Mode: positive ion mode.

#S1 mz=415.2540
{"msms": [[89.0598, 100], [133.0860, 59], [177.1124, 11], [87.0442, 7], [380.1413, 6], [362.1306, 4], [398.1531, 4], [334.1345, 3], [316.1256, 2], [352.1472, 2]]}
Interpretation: [M+H]+ of C18H38O10. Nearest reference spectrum Nonaethylene glycol, OCCOCCOCCOCCOCCOCCOCCOCCOCCO; the fit is partial, so an isomer is as likely. (Organic oxygen compounds / Organooxygen compounds). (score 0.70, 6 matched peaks). Elutes at 3.7 min.
Annotated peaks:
- 87.0442 = C4H7O2+
- 89.0598 = C4H9O2+
- 133.0860 = C6H13O3+
- 177.1124 = C8H17O4+

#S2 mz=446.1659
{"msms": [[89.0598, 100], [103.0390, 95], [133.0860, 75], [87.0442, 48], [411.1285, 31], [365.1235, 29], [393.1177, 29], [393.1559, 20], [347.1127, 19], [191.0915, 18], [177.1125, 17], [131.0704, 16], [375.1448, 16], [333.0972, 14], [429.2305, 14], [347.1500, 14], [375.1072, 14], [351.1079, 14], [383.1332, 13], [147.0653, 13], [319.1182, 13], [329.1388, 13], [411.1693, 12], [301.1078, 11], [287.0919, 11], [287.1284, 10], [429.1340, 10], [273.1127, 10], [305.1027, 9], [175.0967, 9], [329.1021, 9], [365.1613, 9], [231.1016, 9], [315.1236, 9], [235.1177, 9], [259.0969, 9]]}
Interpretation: Likely formula C19H24O11 ([M+NH4]+, ion C19H28NO11+). Elutes at 3.7 min.
Annotated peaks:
- 87.0442 = C4H7O2+
- 89.0598 = C4H9O2+
- 103.0390 = C4H7O3+
- 131.0704 = C6H11O3+
- 133.0860 = C6H13O3+
- 147.0653 = C6H11O4+
- 175.0967 = C8H15O4+
- 177.1125 = C8H17O4+
- 191.0915 = C8H15O5+
- 231.1016 = C14H15O3+
- 235.1177 = C10H19O6+
- 273.1127 = C16H17O4+ loss of C3H11NO7
- 287.0919 = C16H15O5+ loss of C3H13NO6
- 287.1284 = C17H19O4+ loss of C2H9NO7
- 301.1078 = C17H17O5+ loss of C2H11NO6
- 305.1027 = C16H17O6+ loss of C3H11NO5
- 315.1236 = C18H19O5+ loss of CH9NO6
- 319.1182 = C17H19O6+ loss of C2H9NO5
- 329.1021 = C18H17O6+ loss of CH11NO5
- 333.0972 = C17H17O7+ loss of C2H11NO4
- 347.1127 = C18H19O7+ loss of CH9NO4
- 351.1079 = C17H19O8+ loss of C2H9NO3
- 365.1235 = C18H21O8+ loss of CH7NO3
- 375.1072 = C19H19O8+ loss of H9NO3
- 383.1332 = C18H23O9+ loss of CH5NO2
- 393.1177 = C19H21O9+ loss of 2 H2O + NH3
- 411.1285 = C19H23O10+ loss of H2O + NH3

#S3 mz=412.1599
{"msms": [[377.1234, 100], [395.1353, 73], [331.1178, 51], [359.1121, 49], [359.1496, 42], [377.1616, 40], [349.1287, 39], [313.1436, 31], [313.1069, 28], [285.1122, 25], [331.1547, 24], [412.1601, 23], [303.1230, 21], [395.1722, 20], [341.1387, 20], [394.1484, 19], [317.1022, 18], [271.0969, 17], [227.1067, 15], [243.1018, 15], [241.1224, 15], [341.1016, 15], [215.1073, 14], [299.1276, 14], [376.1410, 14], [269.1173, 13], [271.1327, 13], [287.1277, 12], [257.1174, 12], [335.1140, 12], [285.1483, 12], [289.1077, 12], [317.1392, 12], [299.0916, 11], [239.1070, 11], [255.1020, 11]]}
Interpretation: Likely formula C19H22O9 ([M+NH4]+, ion C19H26NO9+). Elutes at 3.8 min.
Annotated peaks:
- 215.1073 = C14H15O2+ loss of C5H11NO7
- 227.1067 = C15H15O2+ loss of C4H11NO7
- 239.1070 = C16H15O2+ loss of C3H11NO7
- 241.1224 = C16H17O2+ loss of C3H9NO7
- 243.1018 = C15H15O3+ loss of C4H11NO6
- 255.1020 = C16H15O3+ loss of C3H11NO6
- 257.1174 = C16H17O3+ loss of C3H9NO6
- 269.1173 = C17H17O3+ loss of C2H9NO6
- 271.0969 = C16H15O4+ loss of C3H11NO5
- 271.1327 = C17H19O3+ loss of C2H7NO6
- 285.1122 = C17H17O4+ loss of C2H9NO5
- 285.1483 = C18H21O3+ loss of CH5NO6
- 287.1277 = C17H19O4+ loss of C2H7NO5
- 289.1077 = C16H17O5+ loss of C3H9NO4
- 299.0916 = C17H15O5+ loss of C2H11NO4
- 299.1276 = C18H19O4+ loss of CH7NO5
- 303.1230 = C17H19O5+ loss of C2H7NO4
- 313.1069 = C18H17O5+ loss of CH9NO4
- 317.1022 = C17H17O6+ loss of C2H9NO3
- 317.1392 = C18H21O5+ loss of CH5NO4
- 331.1178 = C18H19O6+ loss of CH7NO3
- 341.1016 = C19H17O6+ loss of H9NO3
- 349.1287 = C18H21O7+ loss of CH5NO2
- 359.1121 = C19H19O7+ loss of 2 H2O + NH3
- 377.1234 = C19H21O8+ loss of H2O + NH3
- 412.1601 = precursor

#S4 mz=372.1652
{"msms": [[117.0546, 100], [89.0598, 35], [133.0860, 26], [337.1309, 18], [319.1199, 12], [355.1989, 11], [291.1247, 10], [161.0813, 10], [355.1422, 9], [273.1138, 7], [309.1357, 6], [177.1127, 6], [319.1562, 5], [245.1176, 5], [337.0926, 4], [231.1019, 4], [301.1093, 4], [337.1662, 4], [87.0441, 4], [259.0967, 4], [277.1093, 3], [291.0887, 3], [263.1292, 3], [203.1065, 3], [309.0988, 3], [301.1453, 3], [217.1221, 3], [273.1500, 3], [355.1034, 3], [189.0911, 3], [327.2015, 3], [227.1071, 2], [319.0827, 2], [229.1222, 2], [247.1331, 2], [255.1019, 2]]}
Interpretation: Likely formula C17H22O8 ([M+NH4]+, ion C17H26NO8+). Elutes at 3.8 min.
Annotated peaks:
- 89.0598 = C4H9O2+
- 117.0546 = C5H9O3+
- 133.0860 = C6H13O3+
- 161.0813 = C7H13O4+
- 177.1127 = C8H17O4+ loss of C9H9NO4
- 231.1019 = C14H15O3+ loss of C3H11NO5
- 245.1176 = C15H17O3+ loss of C2H9NO5

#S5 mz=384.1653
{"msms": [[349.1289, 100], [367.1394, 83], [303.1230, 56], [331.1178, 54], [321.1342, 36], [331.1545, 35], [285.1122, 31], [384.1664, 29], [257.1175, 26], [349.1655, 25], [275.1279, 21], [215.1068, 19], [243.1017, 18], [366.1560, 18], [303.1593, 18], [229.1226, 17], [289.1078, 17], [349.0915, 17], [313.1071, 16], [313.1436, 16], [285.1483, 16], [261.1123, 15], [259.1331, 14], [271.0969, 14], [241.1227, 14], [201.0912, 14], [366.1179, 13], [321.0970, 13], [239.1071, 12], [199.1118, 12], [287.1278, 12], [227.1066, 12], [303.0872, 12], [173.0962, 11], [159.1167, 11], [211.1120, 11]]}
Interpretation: Ion formula C18H26NO8+; adduct and structure open. Elutes at 3.8 min.
Annotated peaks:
- 159.1167 = C12H15+
- 173.0962 = C12H13O+
- 199.1118 = C14H15O+ loss of C4H11NO7
- 201.0912 = C13H13O2+ loss of C5H13NO6
- 211.1120 = C15H15O+ loss of C3H11NO7
- 215.1068 = C14H15O2+ loss of C4H11NO6
- 227.1066 = C15H15O2+ loss of C3H11NO6
- 229.1226 = C15H17O2+ loss of C3H9NO6
- 239.1071 = C16H15O2+ loss of C2H11NO6
- 241.1227 = C16H17O2+ loss of C2H9NO6
- 243.1017 = C15H15O3+ loss of C3H11NO5
- 257.1175 = C16H17O3+ loss of C2H9NO5
- 259.1331 = C16H19O3+ loss of C2H7NO5
- 261.1123 = C15H17O4+ loss of C3H9NO4
- 271.0969 = C16H15O4+ loss of C2H11NO4
- 275.1279 = C16H19O4+ loss of C2H7NO4
- 285.1122 = C17H17O4+ loss of CH9NO4
- 287.1278 = C17H19O4+ loss of CH7NO4
- 289.1078 = C16H17O5+ loss of C2H9NO3
- 303.0872 = C16H15O6+ loss of C2H11NO2
- 303.1230 = C17H19O5+ loss of CH7NO3
- 313.1071 = C18H17O5+ loss of H9NO3
- 321.0970 = C16H17O7+ loss of C2H9NO
- 321.1342 = C17H21O6+ loss of CH5NO2
- 331.1178 = C18H19O6+ loss of 2 H2O + NH3
- 349.1289 = C18H21O7+ loss of H2O + NH3
- 366.1560 = C18H24NO7+ loss of H2O
- 367.1394 = C18H23O8+ loss of NH3
- 384.1664 = precursor

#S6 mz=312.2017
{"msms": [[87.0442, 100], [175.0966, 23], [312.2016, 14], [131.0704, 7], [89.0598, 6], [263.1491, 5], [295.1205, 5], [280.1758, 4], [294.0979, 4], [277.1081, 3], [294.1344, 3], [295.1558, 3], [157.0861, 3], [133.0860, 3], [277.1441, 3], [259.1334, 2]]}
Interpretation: Likely formula C13H26O7 ([M+NH4]+, ion C13H30NO7+). Likely class: Organooxygen compounds. Elutes at 3.9 min.
Candidates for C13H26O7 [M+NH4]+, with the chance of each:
- COCCOCCOCCOCCOCCOC(C)=O, p=18%
- 2-methoxy-1,4,7,10,13,16-hexaoxacyclooctadecane, COC1COCCOCCOCCOCCOCCO1, p=7%
- COCCOCCOCCOCCOCCOCC=O, p=3%
- not listed, p=72%
Annotated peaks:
- 87.0442 = C4H7O2+
- 89.0598 = C4H9O2+
- 131.0704 = C6H11O3+ loss of C7H19NO4
- 263.1491 = C12H23O6+ loss of CH7NO
- 280.1758 = C12H26NO6+ loss of CH4O
- 312.2016 = precursor

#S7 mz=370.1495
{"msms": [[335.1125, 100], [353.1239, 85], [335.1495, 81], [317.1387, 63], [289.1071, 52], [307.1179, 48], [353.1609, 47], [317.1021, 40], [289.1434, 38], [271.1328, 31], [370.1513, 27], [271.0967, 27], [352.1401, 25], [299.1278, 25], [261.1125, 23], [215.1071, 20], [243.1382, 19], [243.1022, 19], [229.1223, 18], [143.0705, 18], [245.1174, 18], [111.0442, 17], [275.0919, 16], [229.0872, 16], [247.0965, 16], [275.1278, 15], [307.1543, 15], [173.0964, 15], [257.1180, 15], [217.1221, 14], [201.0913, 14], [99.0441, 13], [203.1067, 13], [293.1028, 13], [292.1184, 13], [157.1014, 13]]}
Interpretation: Ion formula C17H24NO8+; adduct and structure open. Elutes at 3.9 min.
Annotated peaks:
- 99.0441 = C5H7O2+
- 111.0442 = C6H7O2+
- 143.0705 = C7H11O3+
- 157.1014 = C12H13+
- 173.0964 = C12H13O+ loss of C5H11NO7
- 201.0913 = C13H13O2+ loss of C4H11NO6
- 203.1067 = C13H15O2+ loss of C4H9NO6
- 215.1071 = C14H15O2+ loss of C3H9NO6
- 217.1221 = C14H17O2+ loss of C3H7NO6
- 229.1223 = C15H17O2+ loss of C2H7NO6
- 243.1022 = C15H15O3+ loss of C2H9NO5
- 243.1382 = C16H19O2+ loss of CH5NO6
- 245.1174 = C15H17O3+ loss of C2H7NO5
- 247.0965 = C14H15O4+ loss of C3H9NO4
- 257.1180 = C16H17O3+ loss of CH7NO5
- 261.1125 = C15H17O4+ loss of C2H7NO4
- 271.0967 = C16H15O4+ loss of CH9NO4
- 275.0919 = C15H15O5+ loss of C2H9NO3
- 275.1278 = C16H19O4+ loss of CH5NO4
- 289.1071 = C16H17O5+ loss of CH7NO3
- 292.1184 = C15H18NO5+ loss of C2H6O3
- 293.1028 = C15H17O6+ loss of C2H7NO2
- 307.1179 = C16H19O6+ loss of CH5NO2
- 317.1021 = C17H17O6+ loss of 2 H2O + NH3
- 335.1125 = C17H19O7+ loss of H2O + NH3
- 352.1401 = C17H22NO7+ loss of H2O
- 353.1239 = C17H21O8+ loss of NH3
- 370.1513 = precursor

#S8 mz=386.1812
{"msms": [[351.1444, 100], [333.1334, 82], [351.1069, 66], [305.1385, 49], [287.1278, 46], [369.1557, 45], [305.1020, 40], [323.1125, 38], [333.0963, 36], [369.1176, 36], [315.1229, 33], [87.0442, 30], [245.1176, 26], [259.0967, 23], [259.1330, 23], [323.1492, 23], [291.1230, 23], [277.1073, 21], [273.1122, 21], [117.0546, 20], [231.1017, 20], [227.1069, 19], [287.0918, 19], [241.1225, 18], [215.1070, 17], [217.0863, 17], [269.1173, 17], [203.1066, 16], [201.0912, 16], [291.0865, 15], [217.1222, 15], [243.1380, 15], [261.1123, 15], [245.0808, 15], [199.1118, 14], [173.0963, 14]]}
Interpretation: Likely formula C18H24O8 ([M+NH4]+, ion C18H28NO8+). Elutes at 3.9 min.
Annotated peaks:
- 87.0442 = C4H7O2+
- 117.0546 = C5H9O3+
- 173.0963 = C12H13O+
- 199.1118 = C14H15O+ loss of C4H13NO7
- 201.0912 = C13H13O2+ loss of C5H15NO6
- 203.1066 = C13H15O2+ loss of C5H13NO6
- 217.1222 = C14H17O2+ loss of C4H11NO6
- 227.1069 = C15H15O2+ loss of C3H13NO6
- 241.1225 = C16H17O2+ loss of C2H11NO6
- 243.1380 = C16H19O2+ loss of C2H9NO6
- 245.1176 = C15H17O3+ loss of C3H11NO5
- 259.0967 = C15H15O4+ loss of C3H13NO4
- 259.1330 = C16H19O3+ loss of C2H9NO5
- 261.1123 = C15H17O4+ loss of C3H11NO4
- 269.1173 = C17H17O3+ loss of CH11NO5
- 273.1122 = C16H17O4+ loss of C2H11NO4
- 277.1073 = C15H17O5+ loss of C3H11NO3
- 287.0918 = C16H15O5+ loss of C2H13NO3
- 287.1278 = C17H19O4+ loss of CH9NO4
- 291.0865 = C15H15O6+ loss of C3H13NO2
- 291.1230 = C16H19O5+ loss of C2H9NO3
- 305.1020 = C16H17O6+ loss of C2H11NO2
- 305.1385 = C17H21O5+ loss of CH7NO3
- 315.1229 = C18H19O5+ loss of H9NO3
- 323.1125 = C16H19O7+ loss of C2H9NO
- 323.1492 = C17H23O6+ loss of CH5NO2
- 333.1334 = C18H21O6+ loss of 2 H2O + NH3
- 351.1444 = C18H23O7+ loss of H2O + NH3
- 369.1557 = C18H25O8+ loss of NH3

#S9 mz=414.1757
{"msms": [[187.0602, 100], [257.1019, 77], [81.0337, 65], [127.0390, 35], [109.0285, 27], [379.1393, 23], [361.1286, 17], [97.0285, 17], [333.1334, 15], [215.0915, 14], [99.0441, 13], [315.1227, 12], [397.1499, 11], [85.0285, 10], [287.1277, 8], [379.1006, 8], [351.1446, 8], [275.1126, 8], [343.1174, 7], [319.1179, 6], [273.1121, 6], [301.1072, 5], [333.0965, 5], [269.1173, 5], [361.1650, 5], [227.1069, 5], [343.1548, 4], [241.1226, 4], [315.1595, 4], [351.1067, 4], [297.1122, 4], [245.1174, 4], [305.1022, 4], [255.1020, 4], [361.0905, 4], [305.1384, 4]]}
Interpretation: Likely formula C19H24O9 ([M+NH4]+, ion C19H28NO9+). Elutes at 4.0 min.
Annotated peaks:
- 81.0337 = C5H5O+
- 85.0285 = C4H5O2+
- 97.0285 = C5H5O2+
- 99.0441 = C5H7O2+
- 109.0285 = C6H5O2+
- 127.0390 = C6H7O3+
- 187.0602 = C8H11O5+
- 215.0915 = C10H15O5+ loss of C9H13NO4
- 227.1069 = C15H15O2+ loss of C4H13NO7
- 241.1226 = C16H17O2+ loss of C3H11NO7
- 245.1174 = C15H17O3+ loss of C4H11NO6
- 255.1020 = C16H15O3+ loss of C3H13NO6
- 257.1019 = C12H17O6+ loss of C7H11NO3
- 269.1173 = C17H17O3+ loss of C2H11NO6
- 273.1121 = C16H17O4+ loss of C3H11NO5
- 275.1126 = C12H19O7+ loss of C7H9NO2
- 287.1277 = C17H19O4+ loss of C2H9NO5
- 297.1122 = C18H17O4+ loss of CH11NO5
- 301.1072 = C17H17O5+ loss of C2H11NO4
- 305.1022 = C16H17O6+ loss of C3H11NO3
- 315.1227 = C18H19O5+ loss of CH9NO4
- 319.1179 = C17H19O6+ loss of C2H9NO3
- 333.0965 = C17H17O7+ loss of C2H11NO2
- 333.1334 = C18H21O6+ loss of CH7NO3
- 343.1174 = C19H19O6+ loss of H9NO3
- 351.1446 = C18H23O7+ loss of CH5NO2
- 361.1286 = C19H21O7+ loss of 2 H2O + NH3
- 379.1393 = C19H23O8+ loss of H2O + NH3
- 397.1499 = C19H25O9+ loss of NH3

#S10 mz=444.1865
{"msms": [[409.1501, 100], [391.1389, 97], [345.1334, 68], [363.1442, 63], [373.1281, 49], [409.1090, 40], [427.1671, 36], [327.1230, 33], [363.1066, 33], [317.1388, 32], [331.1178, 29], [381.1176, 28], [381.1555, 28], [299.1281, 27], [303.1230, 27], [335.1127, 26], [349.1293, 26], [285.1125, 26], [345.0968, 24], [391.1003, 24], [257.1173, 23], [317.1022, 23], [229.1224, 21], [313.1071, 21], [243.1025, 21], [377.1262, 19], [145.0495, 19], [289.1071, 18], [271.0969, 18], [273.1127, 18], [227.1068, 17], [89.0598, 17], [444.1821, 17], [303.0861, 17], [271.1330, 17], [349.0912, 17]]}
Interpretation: Likely formula C20H26O10 ([M+NH4]+, ion C20H30NO10+). Elutes at 4.0 min.
Annotated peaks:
- 89.0598 = C4H9O2+
- 145.0495 = C6H9O4+
- 227.1068 = C15H15O2+
- 229.1224 = C15H17O2+
- 243.1025 = C15H15O3+
- 271.1330 = C17H19O3+ loss of C3H11NO7
- 285.1125 = C17H17O4+ loss of C3H13NO6
- 299.1281 = C18H19O4+ loss of C2H11NO6
- 303.1230 = C17H19O5+ loss of C3H11NO5
- 313.1071 = C18H17O5+ loss of C2H13NO5
- 317.1022 = C17H17O6+ loss of C3H13NO4
- 317.1388 = C18H21O5+ loss of C2H9NO5
- 327.1230 = C19H19O5+ loss of CH11NO5
- 331.1178 = C18H19O6+ loss of C2H11NO4
- 335.1127 = C17H19O7+ loss of C3H11NO3
- 345.0968 = C18H17O7+ loss of C2H13NO3
- 345.1334 = C19H21O6+ loss of CH9NO4
- 349.0912 = C17H17O8+ loss of C3H13NO2
- 349.1293 = C18H21O7+ loss of C2H9NO3
- 363.1442 = C19H23O7+ loss of CH7NO3
- 373.1281 = C20H21O7+ loss of H9NO3
- 381.1176 = C18H21O9+ loss of C2H9NO
- 381.1555 = C19H25O8+ loss of CH5NO2
- 391.1389 = C20H23O8+ loss of 2 H2O + NH3
- 409.1501 = C20H25O9+ loss of H2O + NH3
- 444.1821 = precursor

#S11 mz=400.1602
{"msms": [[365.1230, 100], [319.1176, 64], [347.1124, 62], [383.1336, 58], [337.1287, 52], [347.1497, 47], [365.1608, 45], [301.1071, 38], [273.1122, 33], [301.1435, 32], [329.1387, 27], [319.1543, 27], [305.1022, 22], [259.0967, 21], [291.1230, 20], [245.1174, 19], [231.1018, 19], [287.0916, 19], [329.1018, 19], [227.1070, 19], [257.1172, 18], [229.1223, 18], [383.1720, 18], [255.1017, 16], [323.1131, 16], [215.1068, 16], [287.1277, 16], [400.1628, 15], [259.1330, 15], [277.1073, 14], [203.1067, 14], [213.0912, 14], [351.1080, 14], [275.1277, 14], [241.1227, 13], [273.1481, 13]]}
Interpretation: Likely formula C18H22O9 ([M+NH4]+, ion C18H26NO9+). Elutes at 4.0 min.
Annotated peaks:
- 203.1067 = C13H15O2+ loss of C5H11NO7
- 213.0912 = C14H13O2+ loss of C4H13NO7
- 215.1068 = C14H15O2+ loss of C4H11NO7
- 227.1070 = C15H15O2+ loss of C3H11NO7
- 229.1223 = C15H17O2+ loss of C3H9NO7
- 231.1018 = C14H15O3+ loss of C4H11NO6
- 241.1227 = C16H17O2+ loss of C2H9NO7
- 245.1174 = C15H17O3+ loss of C3H9NO6
- 255.1017 = C16H15O3+ loss of C2H11NO6
- 257.1172 = C16H17O3+ loss of C2H9NO6
- 259.0967 = C15H15O4+ loss of C3H11NO5
- 259.1330 = C16H19O3+ loss of C2H7NO6
- 273.1122 = C16H17O4+ loss of C2H9NO5
- 273.1481 = C17H21O3+ loss of CH5NO6
- 275.1277 = C16H19O4+ loss of C2H7NO5
- 277.1073 = C15H17O5+ loss of C3H9NO4
- 287.0916 = C16H15O5+ loss of C2H11NO4
- 287.1277 = C17H19O4+ loss of CH7NO5
- 291.1230 = C16H19O5+ loss of C2H7NO4
- 301.1071 = C17H17O5+ loss of CH9NO4
- 305.1022 = C16H17O6+ loss of C2H9NO3
- 319.1176 = C17H19O6+ loss of CH7NO3
- 323.1131 = C16H19O7+ loss of C2H7NO2
- 329.1018 = C18H17O6+ loss of H9NO3
- 337.1287 = C17H21O7+ loss of CH5NO2
- 347.1124 = C18H19O7+ loss of 2 H2O + NH3
- 351.1080 = C17H19O8+ loss of CH7NO
- 365.1230 = C18H21O8+ loss of H2O + NH3
- 383.1336 = C18H23O9+ loss of NH3
- 400.1628 = precursor

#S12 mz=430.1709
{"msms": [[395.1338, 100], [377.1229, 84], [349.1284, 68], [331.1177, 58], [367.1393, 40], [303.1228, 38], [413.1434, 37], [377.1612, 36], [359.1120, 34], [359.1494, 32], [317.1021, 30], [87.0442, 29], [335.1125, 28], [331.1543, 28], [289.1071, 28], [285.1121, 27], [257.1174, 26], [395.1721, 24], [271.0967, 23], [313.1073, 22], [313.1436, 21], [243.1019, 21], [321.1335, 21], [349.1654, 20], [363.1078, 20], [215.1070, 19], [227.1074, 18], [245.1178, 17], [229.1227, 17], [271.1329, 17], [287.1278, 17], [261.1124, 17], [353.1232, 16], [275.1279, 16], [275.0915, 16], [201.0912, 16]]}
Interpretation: Likely formula C19H24O10 ([M+NH4]+, ion C19H28NO10+). Elutes at 4.0 min.
Annotated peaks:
- 87.0442 = C4H7O2+
- 201.0912 = C13H13O2+
- 215.1070 = C14H15O2+
- 227.1074 = C15H15O2+
- 229.1227 = C15H17O2+
- 245.1178 = C15H17O3+ loss of C4H11NO7
- 257.1174 = C16H17O3+ loss of C3H11NO7
- 261.1124 = C15H17O4+ loss of C4H11NO6
- 271.0967 = C16H15O4+ loss of C3H13NO6
- 271.1329 = C17H19O3+ loss of C2H9NO7
- 275.1279 = C16H19O4+ loss of C3H9NO6
- 285.1121 = C17H17O4+ loss of C2H11NO6
- 287.1278 = C17H19O4+ loss of C2H9NO6
- 289.1071 = C16H17O5+ loss of C3H11NO5
- 303.1228 = C17H19O5+ loss of C2H9NO5
- 313.1073 = C18H17O5+ loss of CH11NO5
- 317.1021 = C17H17O6+ loss of C2H11NO4
- 321.1335 = C17H21O6+ loss of C2H7NO4
- 331.1177 = C18H19O6+ loss of CH9NO4
- 335.1125 = C17H19O7+ loss of C2H9NO3
- 349.1284 = C18H21O7+ loss of CH7NO3
- 353.1232 = C17H21O8+ loss of C2H7NO2
- 359.1120 = C19H19O7+ loss of H9NO3
- 363.1078 = C18H19O8+ loss of CH9NO2
- 367.1393 = C18H23O8+ loss of CH5NO2
- 377.1229 = C19H21O8+ loss of 2 H2O + NH3
- 395.1338 = C19H23O9+ loss of H2O + NH3
- 413.1434 = C19H25O10+ loss of NH3

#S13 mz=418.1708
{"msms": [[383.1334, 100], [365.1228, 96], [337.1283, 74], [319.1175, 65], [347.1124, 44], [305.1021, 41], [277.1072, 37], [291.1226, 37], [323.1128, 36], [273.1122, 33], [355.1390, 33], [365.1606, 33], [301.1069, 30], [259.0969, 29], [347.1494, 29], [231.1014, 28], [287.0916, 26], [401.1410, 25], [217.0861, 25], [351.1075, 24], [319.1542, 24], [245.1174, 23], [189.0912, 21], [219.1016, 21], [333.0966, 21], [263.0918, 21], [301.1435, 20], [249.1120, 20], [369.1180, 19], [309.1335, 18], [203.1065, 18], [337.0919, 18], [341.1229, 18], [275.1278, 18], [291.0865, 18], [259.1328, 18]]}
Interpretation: Likely formula C18H24O10 ([M+NH4]+, ion C18H28NO10+). Elutes at 4.0 min.
Annotated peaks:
- 189.0912 = C12H13O2+
- 203.1065 = C13H15O2+
- 217.0861 = C13H13O3+
- 219.1016 = C13H15O3+ loss of C5H13NO7
- 245.1174 = C15H17O3+ loss of C3H11NO7
- 249.1120 = C14H17O4+ loss of C4H11NO6
- 259.0969 = C15H15O4+ loss of C3H13NO6
- 259.1328 = C16H19O3+ loss of C2H9NO7
- 273.1122 = C16H17O4+ loss of C2H11NO6
- 275.1278 = C16H19O4+ loss of C2H9NO6
- 277.1072 = C15H17O5+ loss of C3H11NO5
- 287.0916 = C16H15O5+ loss of C2H13NO5
- 291.0865 = C15H15O6+ loss of C3H13NO4
- 291.1226 = C16H19O5+ loss of C2H9NO5
- 301.1069 = C17H17O5+ loss of CH11NO5
- 305.1021 = C16H17O6+ loss of C2H11NO4
- 309.1335 = C16H21O6+ loss of C2H7NO4
- 319.1175 = C17H19O6+ loss of CH9NO4
- 323.1128 = C16H19O7+ loss of C2H9NO3
- 333.0966 = C17H17O7+ loss of CH11NO3
- 337.0919 = C16H17O8+ loss of C2H11NO2
- 337.1283 = C17H21O7+ loss of CH7NO3
- 341.1229 = C16H21O8+ loss of C2H7NO2
- 347.1124 = C18H19O7+ loss of H9NO3
- 351.1075 = C17H19O8+ loss of CH9NO2
- 355.1390 = C17H23O8+ loss of CH5NO2
- 365.1228 = C18H21O8+ loss of 2 H2O + NH3
- 369.1180 = C17H21O9+ loss of CH7NO
- 383.1334 = C18H23O9+ loss of H2O + NH3

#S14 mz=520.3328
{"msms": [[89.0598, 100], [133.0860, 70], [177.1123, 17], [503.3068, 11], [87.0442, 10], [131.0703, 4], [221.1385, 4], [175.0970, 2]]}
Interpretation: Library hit: undecaethylene glycol; C22H46O12; [M+NH4]+; OCCOCCOCCOCCOCCOCCOCCOCCOCCOCCOCCO. Compound class: Organic oxygen compounds > Organooxygen compounds. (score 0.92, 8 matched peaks). Elutes at 4.1 min.
Annotated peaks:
- 87.0442 = C4H7O2+
- 89.0598 = C4H9O2+ from *CCOCCO
- 131.0703 = C6H11O3+
- 133.0860 = C6H13O3+ from *CCOCCOCCO
- 175.0970 = C8H15O4+
- 177.1123 = C8H17O4+ from *CCOCCOCCOCCO
- 221.1385 = C10H21O5+ from *CCOCCOCCOCCOCCO
- 503.3068 = C22H47O12+ loss of NH3

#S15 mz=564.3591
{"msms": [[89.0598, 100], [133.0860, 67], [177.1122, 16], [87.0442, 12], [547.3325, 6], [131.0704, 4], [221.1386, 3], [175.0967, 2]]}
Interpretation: C24H50O13, seen as [M+NH4]+. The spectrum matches dodecaethylene glycol, OCCOCCOCCOCCOCCOCCOCCOCCOCCOCCOCCOCCO (MSI level 2). Class: Organooxygen compounds. Elutes at 4.2 min.
Annotated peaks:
- 87.0442 = C4H7O2+
- 89.0598 = C4H9O2+ from *CCOCCO
- 131.0704 = C6H11O3+
- 133.0860 = C6H13O3+ from *CCOCCOCCO
- 175.0967 = C8H15O4+
- 177.1122 = C8H17O4+ from *CCOCCOCCOCCO
- 221.1386 = C10H21O5+ from *CCOCCOCCOCCOCCO
- 547.3325 = C24H51O13+ loss of NH3

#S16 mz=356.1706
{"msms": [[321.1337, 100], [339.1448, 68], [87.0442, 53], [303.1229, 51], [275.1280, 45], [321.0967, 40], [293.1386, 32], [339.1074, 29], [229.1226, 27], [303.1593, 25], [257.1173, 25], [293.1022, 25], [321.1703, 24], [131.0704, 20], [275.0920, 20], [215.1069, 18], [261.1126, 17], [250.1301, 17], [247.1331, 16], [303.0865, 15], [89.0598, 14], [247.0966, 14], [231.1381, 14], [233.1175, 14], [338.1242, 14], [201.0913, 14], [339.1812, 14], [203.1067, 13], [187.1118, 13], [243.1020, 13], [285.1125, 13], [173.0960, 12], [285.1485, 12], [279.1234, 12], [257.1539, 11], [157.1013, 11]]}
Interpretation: Ion formula C17H26NO7+; adduct and structure open. Elutes at 4.2 min.
Annotated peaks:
- 87.0442 = C4H7O2+
- 89.0598 = C4H9O2+
- 131.0704 = C6H11O3+
- 157.1013 = C12H13+ loss of C5H13NO7
- 173.0960 = C12H13O+ loss of C5H13NO6
- 187.1118 = C13H15O+ loss of C4H11NO6
- 203.1067 = C13H15O2+ loss of C4H11NO5
- 215.1069 = C14H15O2+ loss of C3H11NO5
- 229.1226 = C15H17O2+ loss of C2H9NO5
- 231.1381 = C15H19O2+ loss of C2H7NO5
- 233.1175 = C14H17O3+ loss of C3H9NO4
- 243.1020 = C15H15O3+ loss of C2H11NO4
- 247.0966 = C14H15O4+ loss of C3H11NO3
- 247.1331 = C15H19O3+ loss of C2H7NO4
- 257.1173 = C16H17O3+ loss of CH9NO4
- 261.1126 = C15H17O4+ loss of C2H9NO3
- 275.0920 = C15H15O5+ loss of C2H11NO2
- 275.1280 = C16H19O4+ loss of CH7NO3
- 279.1234 = C15H19O5+ loss of C2H7NO2
- 285.1125 = C17H17O4+ loss of H9NO3
- 293.1022 = C15H17O6+ loss of C2H9NO
- 293.1386 = C16H21O5+ loss of CH5NO2
- 303.1229 = C17H19O5+ loss of 2 H2O + NH3
- 321.1337 = C17H21O6+ loss of H2O + NH3
- 339.1448 = C17H23O7+ loss of NH3

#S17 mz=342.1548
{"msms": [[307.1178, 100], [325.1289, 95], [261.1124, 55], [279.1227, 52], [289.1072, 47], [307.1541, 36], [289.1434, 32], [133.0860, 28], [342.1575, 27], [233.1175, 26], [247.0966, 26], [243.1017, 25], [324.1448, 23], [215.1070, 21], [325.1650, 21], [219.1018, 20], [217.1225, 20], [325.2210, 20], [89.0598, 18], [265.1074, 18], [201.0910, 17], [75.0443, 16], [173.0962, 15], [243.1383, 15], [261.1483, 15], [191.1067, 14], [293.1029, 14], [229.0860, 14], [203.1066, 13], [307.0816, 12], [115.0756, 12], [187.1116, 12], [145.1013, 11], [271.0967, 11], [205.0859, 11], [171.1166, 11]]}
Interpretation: Ion formula C16H24NO7+; adduct and structure open. Elutes at 4.3 min.
Annotated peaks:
- 75.0443 = C3H7O2+
- 89.0598 = C4H9O2+
- 115.0756 = C6H11O2+
- 133.0860 = C6H13O3+
- 145.1013 = C11H13+ loss of C5H11NO7
- 171.1166 = C13H15+ loss of C3H9NO7
- 173.0962 = C12H13O+ loss of C4H11NO6
- 187.1116 = C13H15O+ loss of C3H9NO6
- 191.1067 = C12H15O2+ loss of C4H9NO5
- 201.0910 = C13H13O2+ loss of C3H11NO5
- 203.1066 = C13H15O2+ loss of C3H9NO5
- 205.0859 = C12H13O3+ loss of C4H11NO4
- 215.1070 = C14H15O2+ loss of C2H9NO5
- 217.1225 = C14H17O2+ loss of C2H7NO5
- 219.1018 = C13H15O3+ loss of C3H9NO4
- 229.0860 = C14H13O3+ loss of C2H11NO4
- 233.1175 = C14H17O3+ loss of C2H7NO4
- 243.1017 = C15H15O3+ loss of CH9NO4
- 247.0966 = C14H15O4+ loss of C2H9NO3
- 261.1124 = C15H17O4+ loss of CH7NO3
- 265.1074 = C14H17O5+ loss of C2H7NO2
- 271.0967 = C16H15O4+ loss of H9NO3
- 279.1227 = C15H19O5+ loss of CH5NO2
- 289.1072 = C16H17O5+ loss of 2 H2O + NH3
- 293.1029 = C15H17O6+ loss of CH7NO
- 307.1178 = C16H19O6+ loss of H2O + NH3
- 324.1448 = C16H22NO6+ loss of H2O
- 325.1289 = C16H21O7+ loss of NH3
- 342.1575 = precursor

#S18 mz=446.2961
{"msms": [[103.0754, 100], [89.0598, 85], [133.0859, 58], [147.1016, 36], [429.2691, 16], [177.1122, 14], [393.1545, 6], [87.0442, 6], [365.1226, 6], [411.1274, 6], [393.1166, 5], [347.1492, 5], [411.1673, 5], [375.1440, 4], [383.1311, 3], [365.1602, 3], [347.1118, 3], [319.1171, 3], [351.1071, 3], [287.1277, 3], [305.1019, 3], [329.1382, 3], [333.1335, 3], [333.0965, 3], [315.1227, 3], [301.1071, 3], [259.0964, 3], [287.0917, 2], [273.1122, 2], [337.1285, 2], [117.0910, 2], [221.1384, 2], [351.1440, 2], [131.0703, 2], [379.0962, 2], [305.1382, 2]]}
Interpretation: Likely formula C19H40O10 ([M+NH4]+, ion C19H44NO10+). Likely class: Organooxygen compounds. Elutes at 4.3 min.
Candidates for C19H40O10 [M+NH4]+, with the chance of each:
- nonaethylene glycol monomethyl ether, COCCOCCOCCOCCOCCOCCOCCOCCOCCO, p=25%
- not listed, p=75%
Annotated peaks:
- 87.0442 = C4H7O2+
- 89.0598 = C4H9O2+
- 103.0754 = C5H11O2+
- 133.0859 = C6H13O3+
- 147.1016 = C7H15O3+
- 177.1122 = C8H17O4+
- 429.2691 = C19H41O10+ loss of NH3

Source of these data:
Source given for the study: Ocean Environmental Samples
Mass spectrometer: Q Exactive
Method: Q Exactive LC-MS
Title: 220420 PlumesBlooms EnvMetabOrbi
